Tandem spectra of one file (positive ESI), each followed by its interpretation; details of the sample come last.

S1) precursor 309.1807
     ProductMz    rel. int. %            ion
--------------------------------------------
       69.0698              4
       72.0812             12      C4H10N+
       96.0436            100      C5H6NO+
       97.0478              6
       97.0653              7       C6H9O+
       98.0586             22      C5H8NO+
      109.0263              5
      114.0529              4
      116.0695             19    C5H10NO2+
      118.0865             16    C5H12NO2+
      125.0236              3
      126.0898             19     C7H12NO+
      136.0356              3
      147.0457              4
      168.1373              7    C10H18NO+
      263.1736              5 C15H23N2O2+ (CH2O2 lost)
      309.1800             81    precursor
What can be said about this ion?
C16H25N2O4+; most likely C16H24N2O4 as [M+H]+. No structure assigned. Elutes at 190 s.

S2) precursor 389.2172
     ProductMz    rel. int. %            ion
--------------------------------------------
       95.0856              5       C7H11+
      107.0846             10       C8H11+
      121.1002             10       C9H13+
      125.0952             52      C8H13O+
      126.0981              6
      135.0798             10      C9H11O+
      137.0946              6      C9H13O+
      149.0950             92     C10H13O+
      149.1325             11      C11H17+
      150.0981              9
      151.1121             25     C10H15O+
      153.0900             42     C9H13O2+
      154.0974             12
      163.1472             10      C12H19+
      173.1306              8      C13H17+
      191.1429             35     C13H19O+
      209.1532            100    C13H21O2+
      210.1543             12
Identity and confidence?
C19H33O8+; most likely C19H32O8 as [M+H]+. No structure assigned. Elutes at 194 s.

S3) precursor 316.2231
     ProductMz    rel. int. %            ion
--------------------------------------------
       86.0960             78      C5H12N+
       87.0973              4
      105.0322             15       C7H5O+
      121.0283              3
      132.1016              2
      147.0419              4
      149.0587             40      C9H9O2+
      150.0625              6
      157.1333            100    C8H17N2O+
      158.1164              2
      158.1358              5
      185.0705              2
      185.1288              7   C9H17N2O2+
      212.1045              3
      217.0583              2
      245.1873              5
      256.0939              3
      283.1086              2
Annotation?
C15H30N3O4+; most likely C15H29N3O4 as [M+H]+. No structure assigned. Elutes at 205 s.
Ranked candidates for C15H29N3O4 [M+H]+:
0.08 Ala-Ile-Ile, CCC(C)C(NC(=O)C(NC(=O)C(C)N)C(C)CC)C(=O)O
0.06 Ala-Ile-Leu, CCC(C)C(NC(=O)C(C)N)C(=O)NC(CC(C)C)C(=O)O
0.05 Ala-Leu-Ile, CCC(C)C(NC(=O)C(CC(C)C)NC(=O)C(C)N)C(=O)O
0.03 Ala-Leu-Leu, CC(C)CC(NC(=O)C(CC(C)C)NC(=O)C(C)N)C(=O)O
0.78 other

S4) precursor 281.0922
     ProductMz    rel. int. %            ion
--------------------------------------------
      194.0830              2
      206.0831              3
      207.0913              3 C14H11N2+ (C2H2O3 lost)
      209.1066              4 C14H13N2+ (C2O3 lost)
      211.0841              2
      219.0916             20 C15H11N2+ (CH2O3 lost)
      220.0955              3
      221.0698              9 C14H9N2O+ (C2H4O2 lost)
      222.0784             25
      223.0799              4
      235.0862             71 C15H11N2O+ (CH2O2 lost)
      236.0896             12
      237.1015             59 C15H13N2O+ (CO2 lost)
      238.1056              8
      253.0964              9 C15H13N2O2+ (CO lost)
      263.0808             23 C16H11N2O2+ (H2O lost)
      264.0843              4
      281.0915            100    precursor
Best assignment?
Ion formula C16H13N2O3+; adduct and structure open. Elutes at 214 s.

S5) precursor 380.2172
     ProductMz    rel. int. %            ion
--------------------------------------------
       86.0970              5      C5H12N+
       96.0438              5      C5H6NO+
      107.0501              3
      109.0283              3
      127.0374              3
      136.0381             23     C7H6NO2+
      144.1011             12    C7H14NO2+
      154.1593              9     C10H20N+
      166.0838              5
      189.0559              6
      221.1273            100  C12H17N2O2+
      222.1304             12
      223.1362              3
      239.1743              6  C13H23N2O2+
      249.1231              4
      267.1338             13  C13H19N2O4+
      285.1805              5 C14H25N2O4+ (C5H5NO lost)
      380.2178             24    precursor
What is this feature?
Ion formula C19H30N3O5+; adduct and structure open. Elutes at 220 s.

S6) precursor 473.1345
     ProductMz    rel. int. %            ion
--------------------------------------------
       86.0985              9
      108.0438             36      C6H6NO+
      109.0272             17      C6H5O2+
      122.0566             14
      134.0586             12      C8H8NO+
      156.0100             21    C6H6NO2S+
      156.0760            100   C6H10N3O2+
      157.0782             10
      218.0246             16
      245.1263             15  C14H17N2O2+
      252.0854             11   C12H14NO5+
      254.1001             44
      255.1051             10
      270.1004              8   C9H20NO6S+
      311.0800             35 C12H15N4O4S+
      318.0650             26
      353.0913             73
      473.1345            100    precursor
Identity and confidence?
C18H25N4O9S+; most likely C18H24N4O9S as [M+H]+. No structure assigned. Elutes at 221 s.
Ranked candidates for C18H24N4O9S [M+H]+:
0.18 COc1cc(NS(=O)(=O)c2ccc(NC3OC(CO)C(O)C(O)C3O)cc2)nc(OC)n1 (in silico)
0.82 other

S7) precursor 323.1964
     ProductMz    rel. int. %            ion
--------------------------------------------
       69.0696              2
       74.0232              3
       86.0958             26      C5H12N+
       87.0996              2
       96.0440            100      C5H6NO+
       97.0469              6
       97.0638              6       C6H9O+
      112.0754              3
      126.0907              2
      130.0848             15    C6H12NO2+
      132.1011             30    C6H14NO2+
      133.1030              2
      154.1566              2
      182.1525              4
      228.1587              2
      277.1890              8 C16H25N2O2+ (CH2O2 lost)
      323.1953             93    precursor
What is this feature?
Ion formula C17H27N2O4+; adduct and structure open. Elutes at 223 s.

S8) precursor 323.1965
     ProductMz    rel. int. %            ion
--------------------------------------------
       69.0688              3
       74.0234              4
       86.0962             23      C5H12N+
       96.0440            100      C5H6NO+
       97.0472              7
      112.0724              4
      125.0259              3
      130.0854             10    C6H12NO2+
      132.1009             28    C6H14NO2+
      136.0399              3
      145.0500              4
      147.0891              3
      182.1523              2
      200.1662              3
      202.1071              4    C9H16NO4+
      228.1596              3
      277.1908              6 C16H25N2O2+ (CH2O2 lost)
      323.1954             68    precursor
What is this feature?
Ion formula C17H27N2O4+; adduct and structure open. Elutes at 224 s.

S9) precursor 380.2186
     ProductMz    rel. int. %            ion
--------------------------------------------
      109.0270              8      C6H5O2+
      136.0379             25     C7H6NO2+
      144.1010             16    C7H14NO2+
      154.0871              5
      154.1600              7
      173.0606              4
      189.0561              6
      201.0534              5     C12H9O3+
      221.1279            100  C12H17N2O2+
      222.1301             17
      235.0851              4
      239.1748              4  C13H23N2O2+
      249.1226              4
      267.1343             15
      268.1343              5
      285.1819              7
      378.1396              4
      380.2194             31    precursor
Best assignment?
Ion formula C19H30N3O5+; adduct and structure open. Elutes at 225 s.

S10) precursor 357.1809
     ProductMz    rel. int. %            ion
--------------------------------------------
       96.0440             71      C5H6NO+
      103.0548              9        C8H7+
      105.0325             11       C7H5O+
      120.0793            100      C8H10N+
      121.0854             10
      128.0491              8       C9H6N+
      131.0489              9       C9H7O+
      133.0267             29      C8H5O2+
      146.0589             65      C9H8NO+
      149.0614             10
      151.0392             10      C8H7O3+
      158.0583              8     C10H8NO+
      163.0754              9    C10H11O2+
      166.0853             35    C9H12NO2+
      192.0647             15   C10H10NO3+
      195.0289             10
      278.0791             16
      357.1806             82    precursor
Best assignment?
C20H25N2O4+; most likely C20H24N2O4 as [M+H]+. No structure assigned. Elutes at 226 s.

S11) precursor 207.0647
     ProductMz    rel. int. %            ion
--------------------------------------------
       69.0329              2
       91.0536              3
       95.0473              2
      105.0443              2
      105.0693              5        C8H9+
      109.0275            100 C6H5O2+ (C5H6O2 lost)
      110.0319              3
      115.0531              3
      125.0226             18 C6H5O3+ (C5H6O lost)
      133.0633              2
      135.0800              5 C9H11O+ (C2O3 lost)
      161.0589             57 C10H9O2+ (CH2O2 lost)
      162.0617              5
      189.0548             17 C11H9O3+ (H2O lost)
      207.0661              3    precursor
Which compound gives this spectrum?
Ion formula C11H11O4+; adduct and structure open. Elutes at 239 s.

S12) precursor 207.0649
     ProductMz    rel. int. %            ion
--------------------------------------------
       79.0538              5        C6H7+
       91.0537             15        C7H7+
       95.0499              8       C6H7O+
      105.0335              6
      105.0704              7        C8H9+
      107.0472              6
      107.0849              6 C8H11+ (C3O4 lost)
      115.0545             10 C9H7+ (C2H4O4 lost)
      119.0496              5 C8H7O+ (C3H4O3 lost)
      120.0557              5
      133.0647              5 C9H9O+ (C2H2O3 lost)
      135.0465              4
      135.0792            100 C9H11O+ (C2O3 lost)
      136.0830              9
      145.0660              4
      147.0428              5 C9H7O2+ (C2H4O2 lost)
      189.0554              4
Annotation?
Level 3: related to the [M+H-H2O]+ ion of 1-acetyl-2,4-dimethoxybenzene, COc1ccc(C(C)=O)c(OC)c1, with +CO2 (+43.9898 Da). That gives C11H11O4+. The scaffold is a hypothesis. Elutes at 251 s.

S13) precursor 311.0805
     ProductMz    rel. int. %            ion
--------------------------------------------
       92.0492             15       C6H6N+
      108.0434             31      C6H6NO+
      110.0587              3      C6H8NO+
      127.0488              4    C5H7N2O2+
      141.0525              2
      149.0605              3
      154.0594              8    C6H8N3O2+
      155.0685              8
      156.0105             46    C6H6NO2S+
      156.0763            100   C6H10N3O2+
      157.0782              6
      173.0569              7
      218.0222              9 C6H8N3O4S+ (C6H7N lost)
      230.0790              3
      245.1015             13 C12H13N4O2+ (H2O2S lost)
      311.0807             23    precursor
Annotation?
C12H14N4O4S, seen as [M+H]+. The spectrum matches Sulfadimethoxine, COc1cc(NS(=O)(=O)c2ccc(N)cc2)nc(OC)n1 (MSI level 2). The isomer Sulfadoxine (COc1ncnc(NS(=O)(=O)c2ccc(N)cc2)c1OC) fits about as well. Elutes at 260 s.

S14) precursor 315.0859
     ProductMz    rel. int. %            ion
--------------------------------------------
      105.0335             55       C7H5O+
      109.0271             19      C6H5O2+
      109.1006              4
      119.0496             16       C8H7O+
      121.0638              5       C8H9O+
      147.0413              5
      149.0591            100      C9H9O2+
      150.0618             12
      151.0385             11      C8H7O3+
      169.0623              4
      170.0668              4
      171.0747              5
      197.0584              7     C13H9O2+
      199.0717              6
      211.0725              8    C14H11O2+
      213.0925              6
      227.0689              5 C14H11O3+ (C3H4O3 lost)
      239.0733              7
Annotation?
C17H15O6+; most likely C17H14O6 as [M+H]+. No structure assigned. Elutes at 269 s.
Ranked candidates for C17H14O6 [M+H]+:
0.15 1,3-benzodioxol-5-yl 3-(1,3-benzodioxol-5-yl)propanoate, O=C(CCc1ccc2c(c1)OCO2)Oc1ccc2c(c1)OCO2
0.05 1,3-benzodioxol-5-yl 2-(1,3-benzodioxol-5-yl)propanoate, CC(C(=O)Oc1ccc2c(c1)OCO2)c1ccc2c(c1)OCO2
0.80 other

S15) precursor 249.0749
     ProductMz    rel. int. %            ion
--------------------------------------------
       81.0332             29       C5H5O+
      109.0271            100      C6H5O2+
      110.0337             11
      111.0433             43      C6H7O2+
      124.0511              8
      139.0367             13
      167.0205              6
      191.0234              5
      249.0736              6    precursor
Identity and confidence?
C13H13O5+; most likely C13H12O5 as [M+H]+. No structure assigned. Likely class: Benzene and substituted derivatives. Elutes at 298 s.

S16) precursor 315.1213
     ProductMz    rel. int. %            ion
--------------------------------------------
      105.0323             43       C7H5O+
      130.9989              6
      149.0103             16
      149.0593            100      C9H9O2+
      150.0614              6
      167.0225              5
      176.1025              6
Annotation?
Diethylene glycol dibenzoate, O=C(OCCOCCOC(=O)c1ccccc1)c1ccccc1 or a close isomer (C18H18O5, [M+H]+). Elutes at 305 s.
Ranked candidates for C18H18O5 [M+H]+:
0.41 Diethylene glycol dibenzoate, O=C(OCCOCCOC(=O)c1ccccc1)c1ccccc1
0.59 other

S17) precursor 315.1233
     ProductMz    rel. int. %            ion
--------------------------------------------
      105.0325             32       C7H5O+
      130.9981              6      C4H3O5+
      149.0080              5
      149.0587            100      C9H9O2+
      150.0624             11
      167.0228              5
      207.0220              4
What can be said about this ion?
Diethylene glycol dibenzoate, O=C(OCCOCCOC(=O)c1ccccc1)c1ccccc1 or a close isomer (C18H18O5, [M+H]+). Elutes at 340 s.
Ranked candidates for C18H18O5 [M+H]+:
0.41 Diethylene glycol dibenzoate, O=C(OCCOCCOC(=O)c1ccccc1)c1ccccc1
0.59 other

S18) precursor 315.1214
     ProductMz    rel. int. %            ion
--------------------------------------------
      105.0318             21       C7H5O+
      106.0362              5
      130.9988              4
      146.0190              5
      149.0124             11
      149.0584            100      C9H9O2+
      150.0615              9
Identity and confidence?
Diethylene glycol dibenzoate, O=C(OCCOCCOC(=O)c1ccccc1)c1ccccc1 or a close isomer (C18H18O5, [M+H]+). Elutes at 412 s.
Ranked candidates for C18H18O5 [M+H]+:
0.41 Diethylene glycol dibenzoate, O=C(OCCOCCOC(=O)c1ccccc1)c1ccccc1
0.59 other

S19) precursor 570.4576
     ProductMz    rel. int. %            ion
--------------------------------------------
       89.0598             33      C4H9O2+
      131.0682              6     C6H11O3+
      133.0846            100     C6H13O3+
      134.0886              8
      177.1130             37
      221.1378             10    C10H21O5+
      283.1700              6
      284.1802              5
      327.2027              7
      371.2271             51    C16H35O9+
      372.2292             12
      407.0638              5
      409.0541              5
      570.4524              5    precursor
Identity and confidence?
Ion formula C29H64NO9+; adduct and structure open. Elutes at 486 s.

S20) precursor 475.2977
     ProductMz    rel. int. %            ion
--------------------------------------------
      147.1184              3
      251.0466             76
      252.0486             13
      307.1089            100   C16H20O4P+
      308.1120             11
      363.1731             85   C20H28O4P+
      364.1761             15
      365.1754              8
      419.2368             12
Annotation?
C28H44O4P+; most likely C28H43O4P as [M+H]+. No structure assigned. Elutes at 501 s.
Ranked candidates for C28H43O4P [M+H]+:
0.30 bis(2,4-ditert-butylphenyl) hydrogen phosphate, CC(C)(C)c1ccc(OP(=O)(O)Oc2ccc(C(C)(C)C)cc2C(C)(C)C)c(C(C)(C)C)c1
0.07 bis(2,6-ditert-butylphenyl) hydrogen phosphate, CC(C)(C)c1cccc(C(C)(C)C)c1OP(=O)(O)Oc1c(C(C)(C)C)cccc1C(C)(C)C
0.04 CC(C)(C)CC(C)(C)c1ccc(OP(=O)(O)Oc2ccc(C(C)(C)CC(C)(C)C)cc2)cc1
0.03 bis(3,5-ditert-butylphenyl) hydrogen phosphate, CC(C)(C)c1cc(OP(=O)(O)Oc2cc(C(C)(C)C)cc(C(C)(C)C)c2)cc(C(C)(C)C)c1
0.56 other

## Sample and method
Source given for the study: food metagenome
Acquired on: maXis
Study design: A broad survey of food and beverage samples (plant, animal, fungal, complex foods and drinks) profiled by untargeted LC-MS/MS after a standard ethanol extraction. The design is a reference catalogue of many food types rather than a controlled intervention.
Setting: liquid
Material: Vinegar
Food category: food_source_plant
Method: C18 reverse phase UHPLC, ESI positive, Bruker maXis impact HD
Extract: ethanol-water (9:1)
Dataset: GFOP - Food - Beverage - Data set 1
Keywords: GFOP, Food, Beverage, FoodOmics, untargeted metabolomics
